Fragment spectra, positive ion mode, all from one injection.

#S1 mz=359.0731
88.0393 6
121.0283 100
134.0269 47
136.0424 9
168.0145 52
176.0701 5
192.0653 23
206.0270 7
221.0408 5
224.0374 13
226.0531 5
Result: C14H19N2O5S2+; most likely C14H18N2O5S2 as [M+H]+. No structure assigned. (p = 0.97). Observed at 2.0 min.
Assigned peaks: 88.0393 = C3H6NO2+; 121.0283 = C7H5O2+; 134.0269 = C4H8NO2S+; 136.0424 = C4H10NO2S+; 168.0145 = C4H10NO2S2+ loss of C10H9NO3; 176.0701 = C10H10NO2+ loss of C4H9NO3S2; 192.0653 = C10H10NO3+ loss of C4H9NO2S2; 206.0270 = C10H8NO2S+ loss of C4H11NO3S; 221.0408 = C7H13N2O2S2+ loss of C7H6O3; 224.0374 = C10H10NO3S+ loss of C4H9NO2S; 226.0531 = C10H12NO3S+ loss of C4H7NO2S

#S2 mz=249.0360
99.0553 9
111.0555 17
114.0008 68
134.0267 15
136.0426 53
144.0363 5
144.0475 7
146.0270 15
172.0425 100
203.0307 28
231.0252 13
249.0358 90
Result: C8H13N2O3S2+; most likely C8H12N2O3S2 as [M+H]+. No structure assigned. Class: Carboxylic acids and derivatives. (p = 0.95). Observed at 2.1 min.
Assigned peaks: 99.0553 = C4H7N2O+ loss of C4H6O2S2; 111.0555 = C5H7N2O+ loss of C3H6O2S2; 114.0008 = C4H4NOS+ loss of C4H9NO2S; 134.0267 = C4H8NO2S+ loss of C4H5NOS; 136.0426 = C4H10NO2S+ loss of C4H3NOS; 144.0475 = C6H10NOS+ loss of C2H3NO2S; 146.0270 = C5H8NO2S+ loss of C3H5NOS; 172.0425 = C7H10NO2S+ loss of CH3NOS; 203.0307 = C7H11N2OS2+ loss of CH2O2; 231.0252 = C8H11N2O2S2+ loss of H2O; 249.0358 = C8H13N2O3S2+ precursor

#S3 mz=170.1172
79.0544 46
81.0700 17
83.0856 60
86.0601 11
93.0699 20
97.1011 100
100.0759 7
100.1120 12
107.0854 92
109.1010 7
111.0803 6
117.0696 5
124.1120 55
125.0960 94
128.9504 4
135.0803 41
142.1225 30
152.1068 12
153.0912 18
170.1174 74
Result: Composition C9H16NO2+; not identified further. (p = 1.00). Observed at 2.1 min.
Assigned peaks: 79.0544 = C6H7+ loss of C3H9NO2; 81.0700 = C6H9+ loss of C3H7NO2; 83.0856 = C6H11+ loss of C3H5NO2; 86.0601 = C4H8NO+ loss of C5H8O; 93.0699 = C7H9+ loss of C2H7NO2; 97.1011 = C7H13+ loss of C2H3NO2; 100.0759 = C5H10NO+ loss of C4H6O; 100.1120 = C6H14N+ loss of C3H2O2; 107.0854 = C8H11+ loss of CH5NO2; 109.1010 = C8H13+ loss of CH3NO2; 111.0803 = C7H11O+ loss of C2H5NO; 117.0696 = C9H9+ loss of 2 H2O + NH3; 124.1120 = C8H14N+ loss of CH2O2; 125.0960 = C8H13O+ loss of CH3NO; 135.0803 = C9H11O+ loss of H2O + NH3; 142.1225 = C8H16NO+ loss of CO; 152.1068 = C9H14NO+ loss of H2O; 153.0912 = C9H13O2+ loss of NH3; 170.1174 = C9H16NO2+ precursor

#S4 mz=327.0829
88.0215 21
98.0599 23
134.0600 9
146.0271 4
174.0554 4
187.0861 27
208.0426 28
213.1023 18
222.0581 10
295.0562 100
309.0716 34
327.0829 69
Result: C14H19N2O3S2+; most likely C14H18N2O3S2 as [M+H]+. No structure assigned. (p = 0.92). Observed at 2.2 min.
Assigned peaks: 88.0215 = C3H6NS+; 98.0599 = C5H8NO+; 134.0600 = C8H8NO+ loss of C6H11NO2S2; 146.0271 = C5H8NO2S+ loss of C9H11NOS; 174.0554 = C10H8NO2+ loss of C4H11NOS2; 187.0861 = C11H11N2O+ loss of C3H8O2S2; 208.0426 = C10H10NO2S+ loss of C4H9NOS; 213.1023 = C13H13N2O+ loss of CH6O2S2; 222.0581 = C11H12NO2S+ loss of C3H7NOS; 295.0562 = C13H15N2O2S2+ loss of CH4O; 309.0716 = C14H17N2O2S2+ loss of H2O; 327.0829 = C14H19N2O3S2+ precursor

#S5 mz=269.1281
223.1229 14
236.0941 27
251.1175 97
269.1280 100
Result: C16H17N2O2+; most likely C16H16N2O2 as [M+H]+. No structure assigned. (p = 0.82). Observed at 2.3 min.
Structure candidates for C16H16N2O2 [M+H]+, most likely first: Rugulovasine B, CNC1Cc2c[nH]c3cccc(c23)C12C=C(C)C(=O)O2: 0.28; CC1=CC2(O)c3cccc4[nH]cc(c34)CC2N(C)C1=O: 0.19; CN1CC(C(=O)O)=CC2c3cccc4[nH]cc(c34)CC21: 0.03; none of these: 0.50
Assigned peaks: 223.1229 = C15H15N2+ loss of CH2O2; 236.0941 = C15H12N2O+•; 251.1175 = C16H15N2O+ loss of H2O; 269.1280 = C16H17N2O2+ precursor

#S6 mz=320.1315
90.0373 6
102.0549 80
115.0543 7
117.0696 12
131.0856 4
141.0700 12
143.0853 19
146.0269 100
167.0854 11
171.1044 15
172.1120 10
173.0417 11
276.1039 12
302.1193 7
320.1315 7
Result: Ion formula probably C17H22NO3S+. (p = 0.59). Observed at 2.3 min.
Assigned peaks: 90.0373 = C3H8NS+; 102.0549 = C4H8NO2+; 115.0543 = C9H7+; 117.0696 = C9H9+; 131.0856 = C10H11+ loss of C7H11NO3S; 141.0700 = C11H9+ loss of C6H13NO3S; 143.0853 = C11H11+ loss of C6H11NO3S; 146.0269 = C5H8NO2S+ loss of C12H14O; 167.0854 = C13H11+ loss of C4H11NO3S; 171.1044 = C12H13N+•; 172.1120 = C12H14N+ loss of C5H8O3S; 173.0417 = C11H9S+ loss of C6H13NO3; 276.1039 = C15H18NO2S+ loss of C2H4O; 302.1193 = C17H20NO2S+ loss of H2O; 320.1315 = C17H22NO3S+ precursor

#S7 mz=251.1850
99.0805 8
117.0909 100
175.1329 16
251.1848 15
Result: Composition C12H27O5+; not identified further. Class: Organooxygen compounds. (p = 1.00). Observed at 2.3 min.
Assigned peaks: 99.0805 = C6H11O+ loss of C6H16O4; 117.0909 = C6H13O2+ loss of C6H14O3; 175.1329 = C9H19O3+ loss of C3H8O2; 251.1848 = C12H27O5+ precursor

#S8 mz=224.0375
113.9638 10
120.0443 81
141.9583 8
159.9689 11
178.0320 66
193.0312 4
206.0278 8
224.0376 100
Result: C10H9NO3S, [M+H]+: Dihydroaeruginoic acid or an isomer (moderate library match). O=C(O)C1CSC(c2ccccc2O)=N1. (Organic acids and derivatives / Carboxylic acids and derivatives). Observed at 2.4 min.
Assigned peaks: 120.0443 = C7H6NO+ loss of C3H4O2S; 178.0320 = C9H8NOS+ loss of CH2O2; 224.0376 = C10H10NO3S+ precursor

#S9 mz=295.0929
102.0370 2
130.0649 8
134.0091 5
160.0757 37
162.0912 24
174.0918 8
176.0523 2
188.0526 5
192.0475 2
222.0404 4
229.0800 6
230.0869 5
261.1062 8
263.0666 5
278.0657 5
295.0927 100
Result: C14H19N2OS2+; most likely C14H18N2OS2 as [M+H]+. No structure assigned. Class: Indoles and derivatives. (p = 0.91). Observed at 2.4 min.
Assigned peaks: 102.0370 = C4H8NS+ loss of C10H11NOS; 130.0649 = C9H8N+ loss of C5H11NOS2; 134.0091 = C4H8NS2+ loss of C10H11NO; 160.0757 = C10H10NO+ loss of C4H9NS2; 162.0912 = C10H12NO+ loss of C4H7NS2; 174.0918 = C11H12NO+ loss of C3H7NS2; 176.0523 = C10H10NS+ loss of C4H9NOS; 188.0526 = C11H10NS+ loss of C3H9NOS; 192.0475 = C10H10NOS+ loss of C4H9NS; 222.0404 = C11H12NS2+ loss of C3H7NO; 229.0800 = C13H13N2S+ loss of CH6OS; 230.0869 = C13H14N2S+•; 261.1062 = C14H17N2OS+ loss of H2S; 263.0666 = C13H15N2S2+ loss of CH4O; 278.0657 = C14H16NOS2+ loss of NH3; 295.0927 = C14H19N2OS2+ precursor

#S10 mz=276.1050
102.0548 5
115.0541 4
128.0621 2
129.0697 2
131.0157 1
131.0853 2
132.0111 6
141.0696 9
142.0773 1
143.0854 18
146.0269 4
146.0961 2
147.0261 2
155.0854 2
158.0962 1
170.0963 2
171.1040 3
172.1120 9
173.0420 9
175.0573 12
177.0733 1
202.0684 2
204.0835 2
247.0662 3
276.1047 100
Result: Ion formula probably C15H18NO2S+. (p = 0.52). Observed at 2.5 min.
Assigned peaks: 102.0548 = C4H8NO2+ loss of C11H10S; 115.0541 = C9H7+ loss of C6H11NO2S; 128.0621 = C10H8+•; 129.0697 = C10H9+ loss of C5H9NO2S; 131.0157 = C5H7O2S+ loss of C10H11N; 131.0853 = C10H11+ loss of C5H7NO2S; 132.0111 = C4H6NO2S+ loss of C11H12; 141.0696 = C11H9+ loss of C4H9NO2S; 143.0854 = C11H11+ loss of C4H7NO2S; 146.0269 = C5H8NO2S+ loss of C10H10; 146.0961 = C10H12N+ loss of C5H6O2S; 147.0261 = C9H7S+ loss of C6H11NO2; 155.0854 = C12H11+ loss of C3H7NO2S; 158.0962 = C11H12N+ loss of C4H6O2S; 170.0963 = C12H12N+ loss of C3H6O2S; 171.1040 = C12H13N+•; 172.1120 = C12H14N+ loss of C3H4O2S; 173.0420 = C11H9S+ loss of C4H9NO2; 175.0573 = C11H11S+ loss of C4H7NO2; 177.0733 = C11H13S+ loss of C4H5NO2; 202.0684 = C12H12NS+ loss of C3H6O2; 204.0835 = C12H14NS+ loss of C3H4O2; 247.0662 = C13H13NO2S+•; 276.1047 = C15H18NO2S+ precursor

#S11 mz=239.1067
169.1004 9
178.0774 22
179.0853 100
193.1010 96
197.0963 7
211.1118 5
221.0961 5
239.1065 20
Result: Composition C16H15O2+; not identified further. (p = 0.99). Observed at 2.5 min.
Assigned peaks: 169.1004 = C13H13+ loss of C3H2O2; 178.0774 = C14H10+•; 179.0853 = C14H11+ loss of C2H4O2; 193.1010 = C15H13+ loss of CH2O2; 197.0963 = C14H13O+ loss of C2H2O; 211.1118 = C15H15O+ loss of CO; 221.0961 = C16H13O+ loss of H2O; 239.1065 = C16H15O2+ precursor

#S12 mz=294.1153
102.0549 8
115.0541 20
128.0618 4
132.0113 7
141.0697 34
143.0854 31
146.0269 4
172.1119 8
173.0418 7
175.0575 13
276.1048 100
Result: C15H20NO3S+; most likely C15H19NO3S as [M+H]+. No structure assigned. (p = 0.95). Observed at 2.5 min.
Assigned peaks: 102.0549 = C4H8NO2+ loss of C11H12OS; 115.0541 = C9H7+ loss of C6H13NO3S; 132.0113 = C4H6NO2S+ loss of C11H14O; 141.0697 = C11H9+ loss of C4H11NO3S; 143.0854 = C11H11+ loss of C4H9NO3S; 146.0269 = C5H8NO2S+ loss of C10H12O; 172.1119 = C12H14N+ loss of C3H6O3S; 173.0418 = C11H9S+ loss of C4H11NO3; 175.0575 = C11H11S+ loss of C4H9NO3; 276.1048 = C15H18NO2S+ loss of H2O

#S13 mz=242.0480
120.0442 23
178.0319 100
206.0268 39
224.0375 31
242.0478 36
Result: C10H12NO4S+; most likely C10H11NO4S as [M+H]+. No structure assigned. (p = 0.98). Observed at 2.5 min.
Structure candidates for C10H11NO4S [M+H]+, most likely first: O=C(O)c1ccccc1NC(CS)C(=O)O (in silico): 0.08; Oc1ccccc1C1=NC(O)(C(O)O)CS1 (in silico): 0.04; none of these: 0.88
Assigned peaks: 120.0442 = C7H6NO+ loss of C3H6O3S; 178.0319 = C9H8NOS+ loss of CH2O2 + H2O; 206.0268 = C10H8NO2S+ loss of 2 H2O; 224.0375 = C10H10NO3S+ loss of H2O; 242.0478 = C10H12NO4S+ precursor

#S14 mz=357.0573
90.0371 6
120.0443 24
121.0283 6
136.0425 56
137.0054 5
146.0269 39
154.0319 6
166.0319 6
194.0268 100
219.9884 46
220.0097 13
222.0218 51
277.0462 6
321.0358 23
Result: C14H17N2O5S2+; most likely C14H16N2O5S2 as [M+H]+. No structure assigned. Class: Carboxylic acids and derivatives. (p = 1.00). Observed at 2.6 min.
Assigned peaks: 90.0371 = C3H8NS+; 120.0443 = C7H6NO+; 121.0283 = C7H5O2+; 136.0425 = C4H10NO2S+; 137.0054 = C7H5OS+; 146.0269 = C5H8NO2S+; 154.0319 = C7H8NOS+; 166.0319 = C8H8NOS+ loss of C6H9NO4S; 194.0268 = C9H8NO2S+ loss of C5H9NO3S; 219.9884 = C10H6NOS2+ loss of C4H11NO4; 220.0097 = C7H10NO3S2+ loss of C7H7NO2; 222.0218 = C10H8NO3S+ loss of C4H9NO2S; 277.0462 = C13H13N2OS2+ loss of CH4O4; 321.0358 = C14H13N2O3S2+ loss of 2 H2O

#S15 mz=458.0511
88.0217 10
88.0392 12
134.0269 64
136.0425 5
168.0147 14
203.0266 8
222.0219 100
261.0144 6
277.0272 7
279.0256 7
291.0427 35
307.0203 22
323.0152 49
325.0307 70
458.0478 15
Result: C17H20N3O6S3+; most likely C17H19N3O6S3 as [M+H]+. No structure assigned. Class: Carboxylic acids and derivatives. (p = 0.98). Observed at 2.8 min.
Assigned peaks: 88.0217 = C3H6NS+; 88.0392 = C3H6NO2+; 134.0269 = C4H8NO2S+; 136.0425 = C4H10NO2S+; 168.0147 = C4H10NO2S2+; 203.0266 = C10H7N2OS+; 222.0219 = C10H8NO3S+; 261.0144 = C12H9N2OS2+ loss of C5H11NO5S; 277.0272 = C12H9N2O4S+ loss of C5H11NO2S2; 279.0256 = C12H11N2O2S2+ loss of C5H9NO4S; 291.0427 = C13H11N2O4S+ loss of C4H9NO2S2; 307.0203 = C13H11N2O3S2+ loss of C4H9NO3S; 323.0152 = C13H11N2O4S2+ loss of C4H9NO2S; 325.0307 = C13H13N2O4S2+ loss of C4H7NO2S; 458.0478 = C17H20N3O6S3+ precursor

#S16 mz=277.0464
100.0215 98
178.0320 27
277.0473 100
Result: Ion formula probably C13H13N2OS2+. (p = 0.62). Observed at 2.8 min.
Assigned peaks: 100.0215 = C4H6NS+ loss of C9H7NOS; 178.0320 = C9H8NOS+ loss of C4H5NS; 277.0473 = C13H13N2OS2+ precursor

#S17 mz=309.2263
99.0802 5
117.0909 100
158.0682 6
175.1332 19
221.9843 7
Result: C15H33O6+; most likely C15H32O6 as [M+H]+. No structure assigned. Class: Organooxygen compounds. (p = 0.97). Observed at 2.8 min.
Structure candidates for C15H32O6 [M+H]+, most likely first: PPG (5), CC(O)COC(C)COC(C)COC(C)COC(C)CO: 0.20; OCCCOCCCOCCCOCCCOCCCO: 0.10; CC(O)COCC(C)OC(C)COCC(C)OC(C)CO: 0.08; CC(O)COC(C)COCC(C)OCC(C)OCC(C)O: 0.05; CC(O)COCC(C)OCC(C)OCC(C)OCC(C)O (in silico): 0.03; none of these: 0.54
Assigned peaks: 99.0802 = C6H11O+; 117.0909 = C6H13O2+ loss of C9H20O4; 175.1332 = C9H19O3+ loss of C6H14O3

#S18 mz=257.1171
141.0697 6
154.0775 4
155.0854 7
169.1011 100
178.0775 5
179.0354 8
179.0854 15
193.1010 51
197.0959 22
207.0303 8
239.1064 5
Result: Composition C16H17O3+; not identified further. (p = 1.00). Observed at 2.8 min.
Assigned peaks: 141.0697 = C11H9+ loss of C5H8O3; 155.0854 = C12H11+ loss of C4H6O3; 169.1011 = C13H13+ loss of C3H4O3; 179.0854 = C14H11+ loss of C2H6O3; 193.1010 = C15H13+ loss of CH2O2 + H2O; 197.0959 = C14H13O+ loss of C2H4O2; 239.1064 = C16H15O2+ loss of H2O

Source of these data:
Organism or sample type: Pseudomonas
Acquired on: Q Exactive
Preparation in this study: Crude Pseudomonas extract fractionated by SPE (20-100%) and numbered chromatographic fractions; LC-MS/MS on a Q Exactive.
This injection: fraction: 4
Project: Fractions Pseudomonas
Accession: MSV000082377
